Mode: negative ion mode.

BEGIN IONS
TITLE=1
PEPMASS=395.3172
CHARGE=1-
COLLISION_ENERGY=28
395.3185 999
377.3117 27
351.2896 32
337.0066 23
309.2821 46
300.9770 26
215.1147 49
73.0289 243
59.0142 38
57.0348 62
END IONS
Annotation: The ion is C24H43O4-. Estimated probability 0.99. Observed at 275 s.
Assigned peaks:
  57.0348 C3H5O-
  59.0142 C2H3O2-
  73.0289 C3H5O2-
  395.3185 C24H43O4- (precursor)

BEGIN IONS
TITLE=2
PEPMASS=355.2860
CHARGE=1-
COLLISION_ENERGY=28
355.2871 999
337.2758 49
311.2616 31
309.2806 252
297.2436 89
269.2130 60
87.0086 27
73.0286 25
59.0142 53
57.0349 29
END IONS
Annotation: The ion is C21H39O4-. Estimated probability 1.00. Observed at 261 s.
Assigned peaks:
  57.0349 C3H5O-
  59.0142 C2H3O2-
  73.0286 C3H5O2-
  87.0086 C3H3O3-
  269.2130 C16H29O3- loss of C5H10O
  297.2436 C18H33O3- loss of C3H6O
  309.2806 C20H37O2- loss of CH2O2
  337.2758 C21H37O3- loss of H2O
  355.2871 C21H39O4- (precursor)

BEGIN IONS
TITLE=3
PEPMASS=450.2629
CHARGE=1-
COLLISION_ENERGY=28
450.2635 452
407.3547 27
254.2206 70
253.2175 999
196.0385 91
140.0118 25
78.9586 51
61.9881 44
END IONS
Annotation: Level 3: LPE 16:1 | C21H42NO7P | [M-H]-. Observed at 260 s.
Assigned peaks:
  78.9586 O3P-
  196.0385 C5H11NO5P-
  253.2175 C16H29O2- loss of C5H12NO5P
  450.2635 C21H41NO7P- (precursor)

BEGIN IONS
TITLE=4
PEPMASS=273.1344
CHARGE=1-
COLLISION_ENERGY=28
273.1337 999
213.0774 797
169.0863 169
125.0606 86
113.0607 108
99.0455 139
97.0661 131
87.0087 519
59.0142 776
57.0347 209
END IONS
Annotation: The ion is C13H21O6-. Estimated probability 1.00. Observed at 272 s.
Assigned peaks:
  57.0347 C3H5O-
  59.0142 C2H3O2-
  87.0087 C3H3O3- loss of C10H18O3
  97.0661 C6H9O- loss of C7H12O5
  99.0455 C5H7O2- loss of C8H14O4
  113.0607 C6H9O2- loss of C7H12O4
  125.0606 C7H9O2- loss of C6H12O4
  169.0863 C9H13O3- loss of C4H8O3
  213.0774 C10H13O5- loss of C3H8O
  273.1337 C13H21O6- (precursor)

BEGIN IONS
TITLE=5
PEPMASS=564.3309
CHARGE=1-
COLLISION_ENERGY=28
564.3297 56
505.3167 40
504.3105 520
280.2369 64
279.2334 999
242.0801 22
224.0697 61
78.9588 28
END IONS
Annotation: Level 3: LPC 18:2 | C26H50NO7P | [M+HCOO]-. Observed at 268 s.
Assigned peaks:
  224.0697 C7H15NO5P-
  279.2334 C18H31O2-
  504.3105 C25H47NO7P- loss of C2H4O2
  564.3297 C27H51NO9P- (precursor)

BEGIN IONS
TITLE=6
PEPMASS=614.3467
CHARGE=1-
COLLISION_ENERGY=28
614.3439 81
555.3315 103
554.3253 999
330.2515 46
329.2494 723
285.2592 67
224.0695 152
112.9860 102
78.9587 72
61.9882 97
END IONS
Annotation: Level 3: LPC 22:5 | C30H52NO7P | [M+HCOO]-. Observed at 277 s.
Assigned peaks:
  78.9587 O3P-
  224.0695 C7H15NO5P-
  285.2592 C21H33-
  329.2494 C22H33O2-
  554.3253 C29H49NO7P- loss of C2H4O2
  614.3439 C31H53NO9P- (precursor)

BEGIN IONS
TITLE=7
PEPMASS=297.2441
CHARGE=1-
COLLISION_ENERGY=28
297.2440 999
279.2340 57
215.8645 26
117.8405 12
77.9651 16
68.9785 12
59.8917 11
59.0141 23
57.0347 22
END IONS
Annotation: The ion is C18H33O3-. Estimated probability 1.00. Observed at 272 s.
Assigned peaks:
  57.0347 C3H5O-
  59.0141 C2H3O2-
  279.2340 C18H31O2- loss of H2O
  297.2440 C18H33O3- (precursor)

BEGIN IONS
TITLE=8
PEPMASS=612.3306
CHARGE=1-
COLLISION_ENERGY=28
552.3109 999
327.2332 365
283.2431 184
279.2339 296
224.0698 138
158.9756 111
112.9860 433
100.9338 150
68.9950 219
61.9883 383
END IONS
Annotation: Level 3: LPC 22:6 | C30H50NO7P | [M+HCOO]-. Observed at 268 s.
Assigned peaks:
  224.0698 C7H15NO5P-
  279.2339 C18H31O2-
  283.2431 C21H31-
  327.2332 C22H31O2-
  552.3109 C29H47NO7P- loss of C2H4O2

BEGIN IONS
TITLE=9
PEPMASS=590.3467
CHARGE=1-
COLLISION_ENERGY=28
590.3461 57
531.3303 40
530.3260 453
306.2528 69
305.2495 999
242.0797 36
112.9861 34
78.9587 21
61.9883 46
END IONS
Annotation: lysophosphatidylcholine; LPC 20:3; C28H52NO7P; [M+HCOO]-. Observed at 280 s.
Assigned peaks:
  305.2495 C20H33O2-
  530.3260 C27H49NO7P- loss of C2H4O2
  590.3461 C29H53NO9P- (precursor)

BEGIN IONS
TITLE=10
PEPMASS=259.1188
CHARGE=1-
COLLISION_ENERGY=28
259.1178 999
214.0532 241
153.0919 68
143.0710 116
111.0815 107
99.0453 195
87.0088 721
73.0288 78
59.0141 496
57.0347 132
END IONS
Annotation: The ion is C12H19O6-. Estimated probability 1.00. Observed at 274 s.
Assigned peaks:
  57.0347 C3H5O-
  59.0141 C2H3O2-
  73.0288 C3H5O2- loss of C9H14O4
  87.0088 C3H3O3- loss of C9H16O3
  99.0453 C5H7O2- loss of C7H12O4
  111.0815 C7H11O- loss of C5H8O5
  143.0710 C7H11O3- loss of C5H8O3
  153.0919 C9H13O2- loss of C3H6O4
  259.1178 C12H19O6- (precursor)

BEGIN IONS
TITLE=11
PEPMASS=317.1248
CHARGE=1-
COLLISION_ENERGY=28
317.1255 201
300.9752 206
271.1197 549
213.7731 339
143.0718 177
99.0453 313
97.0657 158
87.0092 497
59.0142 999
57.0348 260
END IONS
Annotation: The ion is C14H21O8-. Estimated probability 0.94. Observed at 271 s.
Assigned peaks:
  57.0348 C3H5O-
  59.0142 C2H3O2-
  87.0092 C3H3O3-
  97.0657 C6H9O-
  99.0453 C5H7O2-
  143.0718 C7H11O3- loss of C7H10O5
  271.1197 C13H19O6- loss of CH2O2
  317.1255 C14H21O8- (precursor)

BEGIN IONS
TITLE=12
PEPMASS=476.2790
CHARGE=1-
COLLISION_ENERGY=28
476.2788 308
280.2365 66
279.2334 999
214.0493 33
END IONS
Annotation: Likely formula C23H44NO7P ([M-H]-, ion C23H43NO7P-). Class: Glycerophospholipids. Estimated probability 0.99. Observed at 269 s.
Assigned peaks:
  279.2334 C18H31O2- loss of C5H12NO5P
  476.2788 C23H43NO7P- (precursor)

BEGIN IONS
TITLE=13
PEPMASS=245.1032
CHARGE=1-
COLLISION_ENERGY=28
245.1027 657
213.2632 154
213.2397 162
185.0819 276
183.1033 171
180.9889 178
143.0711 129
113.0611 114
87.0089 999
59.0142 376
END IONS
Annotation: The ion is C11H17O6-. Estimated probability 1.00. Observed at 276 s.
Assigned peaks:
  59.0142 C2H3O2- loss of C9H14O4
  87.0089 C3H3O3- loss of C8H14O3
  113.0611 C6H9O2- loss of C5H8O4
  143.0711 C7H11O3- loss of C4H6O3
  183.1033 C10H15O3- loss of CH2O3
  185.0819 C9H13O4- loss of C2H4O2
  245.1027 C11H17O6- (precursor)

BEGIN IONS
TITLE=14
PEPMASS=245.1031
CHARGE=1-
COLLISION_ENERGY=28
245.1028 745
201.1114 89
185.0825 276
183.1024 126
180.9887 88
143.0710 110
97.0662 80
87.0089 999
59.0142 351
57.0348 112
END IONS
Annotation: The ion is C11H17O6-. Estimated probability 1.00. Observed at 258 s.
Assigned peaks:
  57.0348 C3H5O- loss of C8H12O5
  59.0142 C2H3O2- loss of C9H14O4
  87.0089 C3H3O3- loss of C8H14O3
  97.0662 C6H9O- loss of C5H8O5
  143.0710 C7H11O3- loss of C4H6O3
  183.1024 C10H15O3- loss of CH2O3
  185.0825 C9H13O4- loss of C2H4O2
  245.1028 C11H17O6- (precursor)

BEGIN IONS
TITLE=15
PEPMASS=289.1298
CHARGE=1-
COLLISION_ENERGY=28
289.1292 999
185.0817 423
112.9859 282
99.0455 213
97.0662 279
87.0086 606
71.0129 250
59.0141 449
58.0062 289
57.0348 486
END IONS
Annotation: Tentative composition C13H21O7-. Estimated probability 0.73. Observed at 261 s.
Assigned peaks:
  57.0348 C3H5O-
  59.0141 C2H3O2-
  87.0086 C3H3O3-
  97.0662 C6H9O- loss of C7H12O6
  99.0455 C5H7O2- loss of C8H14O5
  185.0817 C9H13O4- loss of C4H8O3
  289.1292 C13H21O7- (precursor)

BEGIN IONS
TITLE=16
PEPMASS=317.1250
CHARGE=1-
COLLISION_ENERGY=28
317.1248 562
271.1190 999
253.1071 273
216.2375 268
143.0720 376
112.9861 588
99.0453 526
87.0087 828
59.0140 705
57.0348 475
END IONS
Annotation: The ion is C14H21O8-. Estimated probability 0.94. Observed at 283 s.
Assigned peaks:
  57.0348 C3H5O-
  59.0140 C2H3O2-
  87.0087 C3H3O3-
  99.0453 C5H7O2-
  143.0720 C7H11O3- loss of C7H10O5
  271.1190 C13H19O6- loss of CH2O2
  317.1248 C14H21O8- (precursor)

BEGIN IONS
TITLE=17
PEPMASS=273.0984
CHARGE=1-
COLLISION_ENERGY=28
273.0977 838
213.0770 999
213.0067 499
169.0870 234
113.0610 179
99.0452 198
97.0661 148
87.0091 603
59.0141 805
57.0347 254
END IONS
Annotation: The ion is C12H17O7-. Estimated probability 0.99. Observed at 276 s.
Assigned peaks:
  57.0347 C3H5O-
  59.0141 C2H3O2-
  87.0091 C3H3O3- loss of C9H14O4
  97.0661 C6H9O- loss of C6H8O6
  99.0452 C5H7O2- loss of C7H10O5
  113.0610 C6H9O2- loss of C6H8O5
  169.0870 C9H13O3- loss of C3H4O4
  213.0770 C10H13O5- loss of C2H4O2
  273.0977 C12H17O7- (precursor)

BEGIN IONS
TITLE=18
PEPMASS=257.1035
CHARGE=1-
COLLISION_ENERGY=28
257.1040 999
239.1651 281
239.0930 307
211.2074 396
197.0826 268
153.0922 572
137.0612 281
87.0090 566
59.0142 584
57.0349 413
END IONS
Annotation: The ion is C12H17O6-. Estimated probability 0.99. Observed at 279 s.
Assigned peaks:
  57.0349 C3H5O-
  59.0142 C2H3O2- loss of C10H14O4
  87.0090 C3H3O3- loss of C9H14O3
  137.0612 C8H9O2- loss of C4H8O4
  153.0922 C9H13O2- loss of C3H4O4
  197.0826 C10H13O4- loss of C2H4O2
  239.0930 C12H15O5- loss of H2O
  257.1040 C12H17O6- (precursor)

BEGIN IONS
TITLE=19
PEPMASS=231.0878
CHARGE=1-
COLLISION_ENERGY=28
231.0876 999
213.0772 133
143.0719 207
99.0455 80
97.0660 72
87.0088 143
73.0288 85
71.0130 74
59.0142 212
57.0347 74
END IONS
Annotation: The ion is C10H15O6-. Estimated probability 1.00. Observed at 278 s.
Assigned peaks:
  57.0347 C3H5O- loss of C7H10O5
  59.0142 C2H3O2- loss of C8H12O4
  71.0130 C3H3O2- loss of C7H12O4
  73.0288 C3H5O2- loss of C7H10O4
  87.0088 C3H3O3- loss of C7H12O3
  97.0660 C6H9O- loss of C4H6O5
  99.0455 C5H7O2- loss of C5H8O4
  143.0719 C7H11O3- loss of C3H4O3
  213.0772 C10H13O5- loss of H2O
  231.0876 C10H15O6- (precursor)

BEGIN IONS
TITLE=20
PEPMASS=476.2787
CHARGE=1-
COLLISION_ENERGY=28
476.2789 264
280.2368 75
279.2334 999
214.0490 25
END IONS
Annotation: LPE 18:2, C23H44NO7P, [M-H]-; lysophosphatidylethanolamine by its class-specific fragments. Observed at 261 s.
Assigned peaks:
  279.2334 C18H31O2- loss of C5H12NO5P
  476.2789 C23H43NO7P- (precursor)

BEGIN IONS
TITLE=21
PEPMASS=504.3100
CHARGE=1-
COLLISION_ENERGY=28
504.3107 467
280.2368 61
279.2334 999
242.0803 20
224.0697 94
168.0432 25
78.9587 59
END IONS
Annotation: The ion is C25H47NO7P-. Class: Glycerophospholipids. Estimated probability 1.00. Observed at 271 s.
Assigned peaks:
  78.9587 O3P-
  224.0697 C7H15NO5P-
  279.2334 C18H31O2-
  504.3107 C25H47NO7P- (precursor)

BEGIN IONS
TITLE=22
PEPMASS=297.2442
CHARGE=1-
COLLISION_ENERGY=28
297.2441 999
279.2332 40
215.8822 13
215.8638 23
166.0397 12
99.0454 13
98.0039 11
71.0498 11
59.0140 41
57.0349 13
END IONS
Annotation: The ion is C18H33O3-. Estimated probability 0.97. Observed at 264 s.
Assigned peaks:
  57.0349 C3H5O-
  59.0140 C2H3O2-
  71.0498 C4H7O-
  99.0454 C5H7O2- loss of C13H26O
  279.2332 C18H31O2- loss of H2O
  297.2441 C18H33O3- (precursor)

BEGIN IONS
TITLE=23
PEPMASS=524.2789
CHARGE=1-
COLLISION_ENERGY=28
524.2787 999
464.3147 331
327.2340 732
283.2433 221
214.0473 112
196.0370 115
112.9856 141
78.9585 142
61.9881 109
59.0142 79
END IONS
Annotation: [M-H]- of LPE 22:6, C27H44NO7P (rule-based lipid annotation). The chain is known only by its carbons and double bonds. Observed at 279 s.
Assigned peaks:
  59.0142 C2H3O2-
  78.9585 O3P-
  283.2433 C21H31-
  327.2340 C22H31O2- loss of C5H12NO5P
  524.2787 C27H43NO7P- (precursor)

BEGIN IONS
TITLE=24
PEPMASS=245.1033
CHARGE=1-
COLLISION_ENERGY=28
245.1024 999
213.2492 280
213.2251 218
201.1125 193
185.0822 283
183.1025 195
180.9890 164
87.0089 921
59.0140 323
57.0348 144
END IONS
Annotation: The ion is C11H17O6-. Estimated probability 1.00. Observed at 267 s.
Assigned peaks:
  57.0348 C3H5O- loss of C8H12O5
  59.0140 C2H3O2- loss of C9H14O4
  87.0089 C3H3O3- loss of C8H14O3
  183.1025 C10H15O3- loss of CH2O3
  185.0822 C9H13O4- loss of C2H4O2
  245.1024 C11H17O6- (precursor)

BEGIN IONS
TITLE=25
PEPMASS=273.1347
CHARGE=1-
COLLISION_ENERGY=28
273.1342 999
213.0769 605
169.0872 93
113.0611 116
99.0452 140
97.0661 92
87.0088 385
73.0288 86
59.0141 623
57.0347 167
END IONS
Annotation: The ion is C13H21O6-. Estimated probability 1.00. Observed at 284 s.
Assigned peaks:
  57.0347 C3H5O-
  59.0141 C2H3O2-
  73.0288 C3H5O2-
  87.0088 C3H3O3- loss of C10H18O3
  97.0661 C6H9O- loss of C7H12O5
  99.0452 C5H7O2- loss of C8H14O4
  113.0611 C6H9O2- loss of C7H12O4
  169.0872 C9H13O3- loss of C4H8O3
  213.0769 C10H13O5- loss of C3H8O
  273.1342 C13H21O6- (precursor)

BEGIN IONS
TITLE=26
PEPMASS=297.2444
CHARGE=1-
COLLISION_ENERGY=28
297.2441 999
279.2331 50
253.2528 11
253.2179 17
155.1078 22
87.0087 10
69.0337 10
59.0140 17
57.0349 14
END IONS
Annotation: The ion is C18H33O3-. Class: Fatty Acyls. Estimated probability 1.00. Observed at 280 s.
Assigned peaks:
  57.0349 C3H5O-
  59.0140 C2H3O2-
  69.0337 C4H5O-
  87.0087 C3H3O3-
  155.1078 C9H15O2- loss of C9H18O
  253.2179 C16H29O2- loss of C2H4O
  279.2331 C18H31O2- loss of H2O
  297.2441 C18H33O3- (precursor)

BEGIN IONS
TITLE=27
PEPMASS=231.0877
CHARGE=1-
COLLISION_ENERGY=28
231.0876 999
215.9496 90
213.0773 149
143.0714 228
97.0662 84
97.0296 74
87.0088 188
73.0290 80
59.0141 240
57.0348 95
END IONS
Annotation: The ion is C10H15O6-. Estimated probability 1.00. Observed at 268 s.
Assigned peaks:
  57.0348 C3H5O- loss of C7H10O5
  59.0141 C2H3O2- loss of C8H12O4
  73.0290 C3H5O2- loss of C7H10O4
  87.0088 C3H3O3- loss of C7H12O3
  97.0296 C5H5O2- loss of C5H10O4
  97.0662 C6H9O- loss of C4H6O5
  143.0714 C7H11O3- loss of C3H4O3
  213.0773 C10H13O5- loss of H2O
  231.0876 C10H15O6- (precursor)

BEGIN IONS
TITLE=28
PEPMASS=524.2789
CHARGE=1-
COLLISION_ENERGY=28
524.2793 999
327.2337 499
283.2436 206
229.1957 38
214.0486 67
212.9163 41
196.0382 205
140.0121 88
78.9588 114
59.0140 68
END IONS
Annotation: Level 3: LPE 22:6 | C27H44NO7P | [M-H]-. Observed at 267 s.
Assigned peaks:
  59.0140 C2H3O2-
  78.9588 O3P-
  140.0121 C2H7NO4P-
  196.0382 C5H11NO5P-
  214.0486 C5H13NO6P-
  229.1957 C17H25-
  283.2436 C21H31-
  327.2337 C22H31O2- loss of C5H12NO5P
  524.2793 C27H43NO7P- (precursor)

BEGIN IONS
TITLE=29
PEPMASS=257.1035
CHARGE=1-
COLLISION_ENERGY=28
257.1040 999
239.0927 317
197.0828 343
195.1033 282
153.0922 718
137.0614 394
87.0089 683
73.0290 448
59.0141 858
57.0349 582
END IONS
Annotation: The ion is C12H17O6-. Estimated probability 0.99. Observed at 266 s.
Assigned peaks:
  57.0349 C3H5O-
  59.0141 C2H3O2- loss of C10H14O4
  73.0290 C3H5O2- loss of C9H12O4
  87.0089 C3H3O3- loss of C9H14O3
  137.0614 C8H9O2- loss of C4H8O4
  153.0922 C9H13O2- loss of C3H4O4
  195.1033 C11H15O3- loss of CH2O3
  197.0828 C10H13O4- loss of C2H4O2
  239.0927 C12H15O5- loss of H2O
  257.1040 C12H17O6- (precursor)

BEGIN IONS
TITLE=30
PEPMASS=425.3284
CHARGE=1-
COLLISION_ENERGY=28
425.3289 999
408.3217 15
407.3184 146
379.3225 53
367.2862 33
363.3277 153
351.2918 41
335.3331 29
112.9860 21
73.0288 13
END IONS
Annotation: The ion is C25H45O5-. Estimated probability 1.00. Observed at 280 s.
Assigned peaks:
  73.0288 C3H5O2-
  335.3331 C23H43O- loss of C2H2O4
  351.2918 C22H39O3- loss of C3H6O2
  363.3277 C24H43O2- loss of CH2O3
  367.2862 C22H39O4- loss of C3H6O
  379.3225 C24H43O3- loss of CH2O2
  407.3184 C25H43O4- loss of H2O
  425.3289 C25H45O5- (precursor)

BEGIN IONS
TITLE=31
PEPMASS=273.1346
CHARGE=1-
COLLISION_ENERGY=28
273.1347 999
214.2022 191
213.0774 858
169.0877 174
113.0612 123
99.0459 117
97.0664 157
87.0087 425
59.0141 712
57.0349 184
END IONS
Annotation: The ion is C13H21O6-. Estimated probability 1.00. Observed at 264 s.
Assigned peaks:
  57.0349 C3H5O-
  59.0141 C2H3O2-
  87.0087 C3H3O3- loss of C10H18O3
  97.0664 C6H9O- loss of C7H12O5
  99.0459 C5H7O2- loss of C8H14O4
  113.0612 C6H9O2- loss of C7H12O4
  169.0877 C9H13O3- loss of C4H8O3
  213.0774 C10H13O5- loss of C3H8O
  273.1347 C13H21O6- (precursor)

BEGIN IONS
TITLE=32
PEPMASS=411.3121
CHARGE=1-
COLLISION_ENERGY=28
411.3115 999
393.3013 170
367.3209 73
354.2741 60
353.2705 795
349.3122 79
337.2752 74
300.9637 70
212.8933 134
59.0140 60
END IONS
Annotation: The ion is C24H43O5-. Estimated probability 1.00. Observed at 258 s.
Assigned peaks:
  59.0140 C2H3O2-
  337.2752 C21H37O3- loss of C3H6O2
  349.3122 C23H41O2- loss of CH2O3
  353.2705 C21H37O4- loss of C3H6O
  367.3209 C23H43O3- loss of CO2
  393.3013 C24H41O4- loss of H2O
  411.3115 C24H43O5- (precursor)

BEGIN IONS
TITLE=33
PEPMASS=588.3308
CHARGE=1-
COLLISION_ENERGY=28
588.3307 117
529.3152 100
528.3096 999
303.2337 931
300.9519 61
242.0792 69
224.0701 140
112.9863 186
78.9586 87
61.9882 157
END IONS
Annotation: Fragments are those of a lysophosphatidylcholine. Mass fits LPC 20:4, C28H50NO7P, as [M+HCOO]-. Observed at 270 s.
Assigned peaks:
  78.9586 O3P-
  224.0701 C7H15NO5P-
  303.2337 C20H31O2-
  528.3096 C27H47NO7P- loss of C2H4O2
  588.3307 C29H51NO9P- (precursor)

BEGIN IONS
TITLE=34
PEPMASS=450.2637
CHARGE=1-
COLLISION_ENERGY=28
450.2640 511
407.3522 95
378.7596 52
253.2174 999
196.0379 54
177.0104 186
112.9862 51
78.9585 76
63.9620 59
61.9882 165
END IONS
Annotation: Level 3: LPE 16:1 | C21H42NO7P | [M-H]-. Double-bond position and branching are not determined. Observed at 269 s.
Assigned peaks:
  78.9585 O3P-
  196.0379 C5H11NO5P-
  253.2174 C16H29O2- loss of C5H12NO5P
  450.2640 C21H41NO7P- (precursor)

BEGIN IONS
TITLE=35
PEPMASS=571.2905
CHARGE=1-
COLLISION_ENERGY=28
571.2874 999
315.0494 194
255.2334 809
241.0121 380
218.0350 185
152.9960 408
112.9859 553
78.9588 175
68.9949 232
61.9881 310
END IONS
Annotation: The ion is C25H48O12P-. Class: Glycerophospholipids. Estimated probability 1.00. Observed at 282 s.
Assigned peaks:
  78.9588 O3P-
  152.9960 C3H6O5P-
  218.0350 C8H11O5P-•
  241.0121 C6H10O8P-
  255.2334 C16H31O2-
  315.0494 C9H16O10P-
  571.2874 C25H48O12P- (precursor)

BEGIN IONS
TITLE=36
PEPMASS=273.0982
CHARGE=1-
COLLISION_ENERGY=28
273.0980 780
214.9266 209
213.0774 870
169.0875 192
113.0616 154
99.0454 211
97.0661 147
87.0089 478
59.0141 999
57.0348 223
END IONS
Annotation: The ion is C12H17O7-. Estimated probability 0.99. Observed at 264 s.
Assigned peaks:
  57.0348 C3H5O-
  59.0141 C2H3O2-
  87.0089 C3H3O3- loss of C9H14O4
  97.0661 C6H9O- loss of C6H8O6
  99.0454 C5H7O2- loss of C7H10O5
  113.0616 C6H9O2- loss of C6H8O5
  169.0875 C9H13O3- loss of C3H4O4
  213.0774 C10H13O5- loss of C2H4O2
  273.0980 C12H17O7- (precursor)

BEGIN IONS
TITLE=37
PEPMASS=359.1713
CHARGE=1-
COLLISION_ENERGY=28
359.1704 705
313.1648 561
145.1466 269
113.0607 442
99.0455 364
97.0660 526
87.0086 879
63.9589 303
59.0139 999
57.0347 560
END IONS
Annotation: The ion is C17H27O8-. Estimated probability 0.96. Observed at 260 s.
Assigned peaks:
  57.0347 C3H5O-
  59.0139 C2H3O2-
  87.0086 C3H3O3-
  97.0660 C6H9O-
  99.0455 C5H7O2-
  113.0607 C6H9O2-
  359.1704 C17H27O8- (precursor)

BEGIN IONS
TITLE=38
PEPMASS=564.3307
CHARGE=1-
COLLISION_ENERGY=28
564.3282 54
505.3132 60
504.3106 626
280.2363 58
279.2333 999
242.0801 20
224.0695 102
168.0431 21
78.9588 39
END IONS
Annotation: lysophosphatidylcholine; LPC 18:2; C26H50NO7P; [M+HCOO]-. Observed at 275 s.
Assigned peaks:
  224.0695 C7H15NO5P-
  279.2333 C18H31O2-
  504.3106 C25H47NO7P- loss of C2H4O2
  564.3282 C27H51NO9P- (precursor)

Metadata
Organism: Mus musculus
MS platform: Thermo Q Exactive HF hybrid Orbitrap
Medium: standard chow diet
Material: liver
Title: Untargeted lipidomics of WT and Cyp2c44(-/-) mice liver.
